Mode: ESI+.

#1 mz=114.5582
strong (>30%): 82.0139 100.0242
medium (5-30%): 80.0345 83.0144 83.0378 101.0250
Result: Unassigned. Eluted at 35 s.

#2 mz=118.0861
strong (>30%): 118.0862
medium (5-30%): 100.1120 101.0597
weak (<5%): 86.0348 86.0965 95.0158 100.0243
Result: The ion is C5H12NO2+. Confidence 1.00. Eluted at 40 s.
Annotated peaks: 101.0597 = C5H9O2+ (loss of NH3) | 118.0862 = C5H12NO2+ precursor

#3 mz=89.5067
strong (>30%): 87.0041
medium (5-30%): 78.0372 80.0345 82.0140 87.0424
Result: Unknown. Eluted at 35 s.

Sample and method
Acquired on: Q Exactive
Study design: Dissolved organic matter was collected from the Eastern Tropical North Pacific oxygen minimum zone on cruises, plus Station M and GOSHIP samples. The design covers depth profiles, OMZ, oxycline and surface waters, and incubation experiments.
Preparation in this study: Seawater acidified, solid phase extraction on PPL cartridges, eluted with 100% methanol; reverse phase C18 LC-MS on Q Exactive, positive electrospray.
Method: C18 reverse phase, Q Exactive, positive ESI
Run type: pooled QC
Data set: Lab ETNP 2017 and 2018
